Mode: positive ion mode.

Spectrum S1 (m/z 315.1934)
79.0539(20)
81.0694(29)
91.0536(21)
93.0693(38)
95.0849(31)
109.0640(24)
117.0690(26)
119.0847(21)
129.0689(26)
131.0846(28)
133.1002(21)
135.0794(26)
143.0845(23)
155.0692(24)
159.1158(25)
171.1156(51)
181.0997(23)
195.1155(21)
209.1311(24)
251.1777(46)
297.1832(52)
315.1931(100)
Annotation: The ion is C20H27O3+. Elutes at 8.7 min.
Peak assignments: m/z 315.1931 C20H27O3+ (precursor) | m/z 297.1832 C20H25O2+ (H2O lost) | m/z 251.1777 C19H23+ (CH2O2 + H2O lost) | m/z 209.1311 C16H17+ | m/z 195.1155 C15H15+ | m/z 181.0997 C14H13+ | m/z 171.1156 C13H15+ | m/z 159.1158 C12H15+ | m/z 155.0692 C8H11O3+ | m/z 143.0845 C11H11+ | m/z 135.0794 C9H11O+ | m/z 133.1002 C10H13+ | m/z 131.0846 C10H11+ | m/z 129.0689 C10H9+ | m/z 119.0847 C9H11+ | m/z 117.0690 C9H9+ | m/z 109.0640 C7H9O+ | m/z 95.0849 C7H11+ | m/z 93.0693 C7H9+ | m/z 91.0536 C7H7+ | m/z 81.0694 C6H9+ | m/z 79.0539 C6H7+

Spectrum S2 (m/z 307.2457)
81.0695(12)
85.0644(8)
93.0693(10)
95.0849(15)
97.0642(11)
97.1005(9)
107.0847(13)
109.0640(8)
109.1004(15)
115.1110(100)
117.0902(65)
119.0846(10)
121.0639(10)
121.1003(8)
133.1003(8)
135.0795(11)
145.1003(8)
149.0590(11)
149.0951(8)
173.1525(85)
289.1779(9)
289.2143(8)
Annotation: Ion C16H35O5+, likely [M+H]+ of C16H34O5; structure open. Class: Organooxygen compounds. Elutes at 8.7 min.
Peak assignments: m/z 173.1525 C10H21O2+ | m/z 149.0951 C10H13O+ | m/z 145.1003 C11H13+ | m/z 135.0795 C9H11O+ | m/z 133.1003 C10H13+ | m/z 121.1003 C9H13+ | m/z 121.0639 C8H9O+ | m/z 119.0846 C9H11+ | m/z 117.0902 C6H13O2+ | m/z 115.1110 C7H15O+ | m/z 109.1004 C8H13+ | m/z 109.0640 C7H9O+ | m/z 107.0847 C8H11+ | m/z 97.1005 C7H13+ | m/z 97.0642 C6H9O+ | m/z 95.0849 C7H11+ | m/z 93.0693 C7H9+ | m/z 85.0644 C5H9O+ | m/z 81.0695 C6H9+

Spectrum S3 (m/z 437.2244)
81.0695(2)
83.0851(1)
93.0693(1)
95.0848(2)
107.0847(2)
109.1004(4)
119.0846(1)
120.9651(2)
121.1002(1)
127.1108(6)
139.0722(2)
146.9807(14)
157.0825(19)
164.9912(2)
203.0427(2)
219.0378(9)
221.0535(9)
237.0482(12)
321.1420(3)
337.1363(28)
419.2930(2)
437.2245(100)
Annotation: Ion C18H39NaO8P+, likely [M+Na]+ of C18H39O8P; structure open. Class: Organic phosphoric acids and derivatives. Elutes at 8.7 min.
Peak assignments: m/z 437.2245 C18H39NaO8P+ (precursor) | m/z 337.1363 C12H27NaO7P+ | m/z 321.1420 C12H27NaO6P+ | m/z 237.0482 C6H15NaO6P+ | m/z 221.0535 C6H15NaO5P+ | m/z 219.0378 C6H13NaO5P+ | m/z 203.0427 C6H13NaO4P+ | m/z 164.9912 C2H7NaO5P+ | m/z 157.0825 C6H14NaO3+ | m/z 146.9807 C2H5NaO4P+ | m/z 139.0722 C6H12NaO2+ | m/z 127.1108 C8H15O+ | m/z 121.1002 C9H13+ | m/z 119.0846 C9H11+ | m/z 109.1004 C8H13+ | m/z 107.0847 C8H11+ | m/z 95.0848 C7H11+ | m/z 93.0693 C7H9+ | m/z 83.0851 C6H11+ | m/z 81.0695 C6H9+
Candidates for C18H39O8P [M+Na]+, with the chance of each: bis(2-butoxyethyl) 2-(3-hydroxybutoxy)ethyl phosphate, CCCCOCCOP(=O)(OCCOCCCC)OCCOCCC(C)O 0.10 | bis(2-butoxyethyl) 2-(4-hydroxybutoxy)ethyl phosphate, CCCCOCCOP(=O)(OCCOCCCC)OCCOCCCCO 0.09 | not listed 0.81

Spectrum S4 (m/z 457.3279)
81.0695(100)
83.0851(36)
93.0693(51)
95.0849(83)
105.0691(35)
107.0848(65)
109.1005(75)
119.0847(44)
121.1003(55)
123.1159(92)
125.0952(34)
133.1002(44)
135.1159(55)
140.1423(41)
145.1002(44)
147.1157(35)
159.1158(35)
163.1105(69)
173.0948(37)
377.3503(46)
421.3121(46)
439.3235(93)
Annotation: The ion is C29H45O4+. Elutes at 8.7 min.
Peak assignments: m/z 173.0948 C12H13O+ | m/z 163.1105 C11H15O+ | m/z 159.1158 C12H15+ | m/z 147.1157 C11H15+ | m/z 145.1002 C11H13+ | m/z 135.1159 C10H15+ | m/z 133.1002 C10H13+ | m/z 125.0952 C8H13O+ | m/z 123.1159 C9H15+ | m/z 121.1003 C9H13+ | m/z 119.0847 C9H11+ | m/z 109.1005 C8H13+ | m/z 107.0848 C8H11+ | m/z 105.0691 C8H9+ | m/z 95.0849 C7H11+ | m/z 93.0693 C7H9+ | m/z 83.0851 C6H11+ | m/z 81.0695 C6H9+

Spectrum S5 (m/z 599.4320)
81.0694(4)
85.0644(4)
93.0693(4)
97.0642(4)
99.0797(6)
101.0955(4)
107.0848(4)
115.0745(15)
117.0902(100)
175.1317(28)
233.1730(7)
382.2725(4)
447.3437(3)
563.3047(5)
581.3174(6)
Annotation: [M+H]+ of C30H62O11: PPG (10), CC(O)COC(C)COC(C)COC(C)COC(C)COC(C)COC(C)COC(C)COC(C)COC(C)CO, or an isomer much like it. Class: Organooxygen compounds. Elutes at 8.7 min.
Peak assignments: m/z 233.1730 C12H25O4+ | m/z 175.1317 C9H19O3+ | m/z 117.0902 C6H13O2+ | m/z 115.0745 C6H11O2+ | m/z 101.0955 C6H13O+ | m/z 99.0797 C6H11O+ | m/z 85.0644 C5H9O+
Candidates for C30H62O11 [M+H]+, with the chance of each: PPG (10), CC(O)COC(C)COC(C)COC(C)COC(C)COC(C)COC(C)COC(C)COC(C)COC(C)CO 0.49 | CC(O)COC(C)COC(C)COC(C)COC(C)COCC(C)OCC(C)OCC(C)OCC(C)OCC(C)O 0.09 | not listed 0.42

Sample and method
Source given for the study: environmental samples
Instrument: Q Exactive
Preparation in this study: PPL solid-phase extraction of seawater and aerosol samples, methanol elution, LC-MS on Q Exactive.
This injection: time: bloom 1; extract: PPL solid-phase extraction, methanol elution
Title: IIN - MART2018 Sea Spray Aerosol
